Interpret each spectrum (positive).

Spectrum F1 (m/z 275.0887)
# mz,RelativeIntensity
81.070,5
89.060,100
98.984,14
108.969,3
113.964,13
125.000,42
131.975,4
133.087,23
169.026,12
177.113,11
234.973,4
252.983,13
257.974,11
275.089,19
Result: C8H20O8P+; most likely C8H19O8P as [M+H]+. No structure assigned. Class: Organic phosphoric acids and derivatives. Confidence 0.99. Eluted at 0.4 min.
Chance of each structure for C8H19O8P [M+H]+: O=P(O)(O)OCCOCCOCCOCCO (in silico): 0.17; other: 0.83
Peak formulas, by exact mass: m/z 81.070 C6H9+; m/z 89.060 C4H9O2+; m/z 98.984 H4O4P+; m/z 125.000 C2H6O4P+; m/z 169.026 C4H10O5P+; m/z 275.089 C8H20O8P+ (precursor)

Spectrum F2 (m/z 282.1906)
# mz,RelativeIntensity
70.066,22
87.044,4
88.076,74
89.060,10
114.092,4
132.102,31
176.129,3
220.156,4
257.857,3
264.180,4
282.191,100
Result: C12H28NO6+; most likely C12H27NO6 as [M+H]+. No structure assigned. Confidence 0.98. Eluted at 0.4 min.
Chance of each structure for C12H27NO6 [M+H]+: OCCOCCOCCOCCN(CCO)CCO: 0.43; OCCOCCNCCOCCOCCOCCO: 0.10; OCCNCCOCCOCCOCCOCCO: 0.04; 2-[2-[bis[2-(2-hydroxyethoxy)ethyl]amino]ethoxy]ethanol, OCCOCCN(CCOCCO)CCOCCO: 0.03; other: 0.40
Peak formulas, by exact mass: m/z 70.066 C4H8N+; m/z 87.044 C4H7O2+; m/z 88.076 C4H10NO+; m/z 89.060 C4H9O2+; m/z 114.092 C6H12NO+; m/z 132.102 C6H14NO2+; m/z 264.180 C12H26NO5+ (loss of H2O); m/z 282.191 C12H28NO6+ (precursor)

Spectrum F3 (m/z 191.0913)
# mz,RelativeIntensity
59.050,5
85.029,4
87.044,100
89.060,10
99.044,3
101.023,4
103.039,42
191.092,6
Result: Ion formula C8H15O5+; adduct and structure open. Confidence 0.99. Eluted at 0.5 min.
Chance of each structure for C8H14O5 [M+H]+: 2-(1,3-dioxolan-2-ylmethoxymethyl)-1,3-dioxolane, C1COC(COCC2OCCO2)O1: 0.16; 2-[2-[2-(2-hydroxyethoxy)ethenoxy]ethenoxy]ethanol, OCCOC=COC=COCCO: 0.04; other: 0.80
Peak formulas, by exact mass: m/z 59.050 C3H7O+; m/z 87.044 C4H7O2+; m/z 89.060 C4H9O2+; m/z 103.039 C4H7O3+ (loss of C4H8O2); m/z 191.092 C8H15O5+ (precursor)

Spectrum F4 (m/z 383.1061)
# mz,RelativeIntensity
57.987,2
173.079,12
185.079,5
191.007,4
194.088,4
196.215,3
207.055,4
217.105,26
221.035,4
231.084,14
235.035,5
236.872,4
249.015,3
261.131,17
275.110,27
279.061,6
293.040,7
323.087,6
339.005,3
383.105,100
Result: No annotation. Eluted at 0.5 min.

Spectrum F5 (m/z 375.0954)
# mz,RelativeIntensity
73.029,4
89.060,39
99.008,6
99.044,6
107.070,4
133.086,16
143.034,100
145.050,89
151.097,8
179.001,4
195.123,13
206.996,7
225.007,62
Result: C12H23O11S+; most likely C12H22O11S as [M+H]+. No structure assigned. Confidence 0.91. Eluted at 0.5 min.
Chance of each structure for C12H22O11S [M+H]+: O=C(O)CC(C(=O)OCCOCCOCCOCCO)S(=O)(=O)O (in silico): 0.12; O=C(CC(C(=O)O)S(=O)(=O)O)OCCOCCOCCOCCO (in silico): 0.03; other: 0.85
Peak formulas, by exact mass: m/z 89.060 C4H9O2+; m/z 99.008 C4H3O3+; m/z 99.044 C5H7O2+; m/z 143.034 C6H7O4+; m/z 145.050 C6H9O4+; m/z 151.097 C6H15O4+; m/z 195.123 C8H19O5+; m/z 225.007 C6H9O7S+

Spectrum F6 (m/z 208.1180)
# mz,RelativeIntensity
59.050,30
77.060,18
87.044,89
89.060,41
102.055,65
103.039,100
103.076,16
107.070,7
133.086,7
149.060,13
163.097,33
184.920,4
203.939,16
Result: C8H18NO5+; most likely C8H17NO5 as [M+H]+. No structure assigned. Class: Carboxylic acids and derivatives. Confidence 0.98. Eluted at 0.5 min.
Chance of each structure for C8H17NO5 [M+H]+: 2-[2-[2-(2-hydroxyethoxy)ethoxy]ethoxy]acetamide, NC(=O)COCCOCCOCCO: 0.34; 2-[2-(2-hydroxyethoxy)ethoxy]ethyl 2-aminoacetate, NCC(=O)OCCOCCOCCO: 0.10; other: 0.56
Peak formulas, by exact mass: m/z 59.050 C3H7O+; m/z 77.060 C3H9O2+; m/z 87.044 C4H7O2+; m/z 89.060 C4H9O2+; m/z 102.055 C4H8NO2+; m/z 103.039 C4H7O3+; m/z 103.076 C5H11O2+; m/z 107.070 C4H11O3+; m/z 163.097 C7H15O4+ (loss of CH3NO)

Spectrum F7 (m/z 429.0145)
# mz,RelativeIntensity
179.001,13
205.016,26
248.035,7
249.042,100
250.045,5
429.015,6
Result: No annotation. Eluted at 0.5 min.

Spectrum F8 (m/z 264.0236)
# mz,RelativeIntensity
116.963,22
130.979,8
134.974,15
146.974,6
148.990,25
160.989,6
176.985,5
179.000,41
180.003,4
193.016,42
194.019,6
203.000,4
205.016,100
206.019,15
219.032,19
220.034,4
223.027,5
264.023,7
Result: Not annotated. Eluted at 0.6 min.

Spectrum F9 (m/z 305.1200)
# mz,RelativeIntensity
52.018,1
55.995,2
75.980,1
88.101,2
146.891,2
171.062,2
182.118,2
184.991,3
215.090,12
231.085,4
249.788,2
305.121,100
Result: Not annotated. Eluted at 0.6 min.

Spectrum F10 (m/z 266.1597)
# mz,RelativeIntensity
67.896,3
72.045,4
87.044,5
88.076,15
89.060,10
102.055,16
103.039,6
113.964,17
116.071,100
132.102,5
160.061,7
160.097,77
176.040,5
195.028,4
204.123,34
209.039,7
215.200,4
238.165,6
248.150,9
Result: Ion formula C11H24NO6+; adduct and structure open. Confidence 0.98. Eluted at 0.6 min.
Peak formulas, by exact mass: m/z 72.045 C3H6NO+; m/z 87.044 C4H7O2+; m/z 88.076 C4H10NO+; m/z 89.060 C4H9O2+; m/z 102.055 C4H8NO2+; m/z 103.039 C4H7O3+; m/z 116.071 C5H10NO2+; m/z 132.102 C6H14NO2+; m/z 160.097 C7H14NO3+; m/z 204.123 C9H18NO4+ (loss of C2H6O2); m/z 238.165 C10H24NO5+ (loss of CO); m/z 248.150 C11H22NO5+ (loss of H2O)

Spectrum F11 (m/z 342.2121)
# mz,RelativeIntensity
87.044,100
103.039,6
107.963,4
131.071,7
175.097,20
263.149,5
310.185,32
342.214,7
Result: Ion formula C14H32NO8+; adduct and structure open. Confidence 0.99. Eluted at 0.7 min.
Peak formulas, by exact mass: m/z 87.044 C4H7O2+; m/z 103.039 C4H7O3+; m/z 131.071 C6H11O3+; m/z 175.097 C8H15O4+; m/z 263.149 C12H23O6+ (loss of C2H9NO2); m/z 310.185 C13H28NO7+ (loss of CH4O); m/z 342.214 C14H32NO8+ (precursor)

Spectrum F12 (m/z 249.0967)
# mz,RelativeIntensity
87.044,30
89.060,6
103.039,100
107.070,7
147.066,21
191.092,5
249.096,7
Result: C10H17O7+; most likely C10H16O7 as [M+H]+. No structure assigned. Confidence 0.87. Eluted at 0.7 min.
Chance of each structure for C10H16O7 [M+H]+: 1,4,7,10,13-pentaoxacyclopentadecane-2,6-dione, O=C1COCC(=O)OCCOCCOCCO1: 0.19; 1,4,7,10,13-pentaoxacyclopentadecane-2,12-dione, O=C1COCCOCCOCC(=O)OCCO1: 0.04; O=C1COCCOCCOCCOC(=O)CO1 (in silico): 0.03; O=C1COCCOCC(=O)OCCOCCO1 (in silico): 0.03; other: 0.71
Peak formulas, by exact mass: m/z 87.044 C4H7O2+; m/z 89.060 C4H9O2+; m/z 103.039 C4H7O3+; m/z 107.070 C4H11O3+; m/z 147.066 C6H11O4+; m/z 191.092 C8H15O5+ (loss of C2H2O2); m/z 249.096 C10H17O7+ (precursor)

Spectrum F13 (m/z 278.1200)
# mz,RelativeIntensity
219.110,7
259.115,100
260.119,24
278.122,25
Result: Unknown. Eluted at 1.0 min.

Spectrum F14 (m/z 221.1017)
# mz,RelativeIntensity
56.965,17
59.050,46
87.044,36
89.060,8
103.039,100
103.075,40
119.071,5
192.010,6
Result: C9H17O6+; most likely C9H16O6 as [M+H]+. No structure assigned. Confidence 0.78. Eluted at 1.0 min.
Peak formulas, by exact mass: m/z 59.050 C3H7O+; m/z 87.044 C4H7O2+; m/z 89.060 C4H9O2+; m/z 103.039 C4H7O3+; m/z 103.075 C5H11O2+; m/z 119.071 C5H11O3+

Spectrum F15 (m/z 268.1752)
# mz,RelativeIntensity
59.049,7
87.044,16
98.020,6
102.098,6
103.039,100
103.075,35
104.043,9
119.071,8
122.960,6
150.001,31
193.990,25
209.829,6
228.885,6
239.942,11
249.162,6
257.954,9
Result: C11H26NO6+; most likely C11H22O6 as [M+NH4]+. No structure assigned. Confidence 0.91. Eluted at 1.1 min.
Peak formulas, by exact mass: m/z 59.049 C3H7O+; m/z 87.044 C4H7O2+; m/z 103.039 C4H7O3+; m/z 103.075 C5H11O2+; m/z 119.071 C5H11O3+

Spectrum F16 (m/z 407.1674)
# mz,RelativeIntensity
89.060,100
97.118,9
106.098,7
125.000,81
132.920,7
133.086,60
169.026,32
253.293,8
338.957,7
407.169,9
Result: C14H32O11P+; most likely C14H31O11P as [M+H]+. No structure assigned. Confidence 0.97. Eluted at 1.1 min.
Chance of each structure for C14H31O11P [M+H]+: O=P(O)(O)OCCOCCOCCOCCOCCOCCOCCO (in silico): 0.20; other: 0.80
Peak formulas, by exact mass: m/z 89.060 C4H9O2+; m/z 125.000 C2H6O4P+; m/z 169.026 C4H10O5P+; m/z 407.169 C14H32O11P+ (precursor)

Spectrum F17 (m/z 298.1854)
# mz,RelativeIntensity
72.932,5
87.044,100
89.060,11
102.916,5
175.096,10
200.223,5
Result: C12H28NO7+; most likely C12H24O7 as [M+NH4]+. No structure assigned. Confidence 0.96. Eluted at 1.2 min.
Chance of each structure for C12H24O7 [M+NH4]+: O=CCOCCOCCOCCOCCOCCO: 0.09; 1,4,7,10,13,16-hexaoxacyclooctadecan-2-ol, OC1COCCOCCOCCOCCOCCO1: 0.06; other: 0.85
Peak formulas, by exact mass: m/z 87.044 C4H7O2+; m/z 89.060 C4H9O2+

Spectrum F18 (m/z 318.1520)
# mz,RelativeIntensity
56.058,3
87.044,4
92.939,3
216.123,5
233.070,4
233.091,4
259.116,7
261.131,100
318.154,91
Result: C12H25NNaO7+; most likely C12H25NO7 as [M+Na]+. No structure assigned. Another ion of the same compound would help confirm this. Confidence 0.93. Eluted at 1.3 min.
Peak formulas, by exact mass: m/z 87.044 C4H7O2+; m/z 216.123 C10H18NO4+; m/z 259.116 C10H20NaO6+ (loss of C2H5NO); m/z 261.131 C10H22NaO6+ (loss of C2H3NO); m/z 318.154 C12H25NNaO7+ (precursor)

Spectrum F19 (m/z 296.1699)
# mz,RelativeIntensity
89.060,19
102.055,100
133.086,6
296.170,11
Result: Ion formula C12H26NO7+; adduct and structure open. Class: Carboxylic acids and derivatives. Confidence 1.00. Eluted at 1.3 min.
Peak formulas, by exact mass: m/z 89.060 C4H9O2+; m/z 102.055 C4H8NO2+; m/z 296.170 C12H26NO7+ (precursor)

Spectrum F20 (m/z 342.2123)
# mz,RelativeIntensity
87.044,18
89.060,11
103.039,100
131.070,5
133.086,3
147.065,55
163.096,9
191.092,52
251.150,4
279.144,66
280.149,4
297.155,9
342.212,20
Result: C14H32NO8+; most likely C14H28O8 as [M+NH4]+. No structure assigned. Confidence 0.90. Eluted at 1.4 min.
Chance of each structure for C14H28O8 [M+NH4]+: CCOC(=O)COCCOCCOCCOCCOCCO: 0.07; CCOC(COCCOCCOCCOCC(=O)O)OCC (in silico): 0.05; other: 0.88
Peak formulas, by exact mass: m/z 87.044 C4H7O2+; m/z 89.060 C4H9O2+; m/z 103.039 C4H7O3+; m/z 131.070 C6H11O3+; m/z 147.065 C6H11O4+; m/z 163.096 C7H15O4+; m/z 251.150 C11H23O6+ (loss of C3H9NO2); m/z 279.144 C12H23O7+ (loss of C2H9NO); m/z 297.155 C12H25O8+ (loss of C2H7N); m/z 342.212 C14H32NO8+ (precursor)

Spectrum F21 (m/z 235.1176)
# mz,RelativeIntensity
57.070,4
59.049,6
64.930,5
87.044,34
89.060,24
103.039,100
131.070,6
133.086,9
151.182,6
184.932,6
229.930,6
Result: Ion formula C10H19O6+; adduct and structure open. Confidence 0.99. Eluted at 1.5 min.
Chance of each structure: O=C1COCCOCCOCCOCCO1 as [M+H]+ (in silico): 0.12; O=C(CO)OCCOCCOCCOCCO as [M+H-H2O]+: 0.05; other: 0.83
Peak formulas, by exact mass: m/z 57.070 C4H9+; m/z 59.049 C3H7O+; m/z 87.044 C4H7O2+; m/z 89.060 C4H9O2+; m/z 103.039 C4H7O3+; m/z 131.070 C6H11O3+

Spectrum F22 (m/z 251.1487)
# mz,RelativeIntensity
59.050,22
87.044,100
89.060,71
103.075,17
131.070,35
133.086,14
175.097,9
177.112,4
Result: C11H23O6+; most likely C11H22O6 as [M+H]+. No structure assigned. Confidence 0.98. Eluted at 1.8 min.
Chance of each structure for C11H22O6 [M+H]+: methyl 3-[2-[2-(2-methoxyethoxy)ethoxy]ethoxy]propanoate, COCCOCCOCCOCCC(=O)OC: 0.22; other: 0.78
Peak formulas, by exact mass: m/z 59.050 C3H7O+; m/z 87.044 C4H7O2+; m/z 89.060 C4H9O2+; m/z 103.075 C5H11O2+; m/z 131.070 C6H11O3+; m/z 175.097 C8H15O4+ (loss of C3H8O2)

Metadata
Mass spectrometer: Q Exactive
Sample: method: C18 RP-UHPLC Q Exactive positive; run type: blank
Data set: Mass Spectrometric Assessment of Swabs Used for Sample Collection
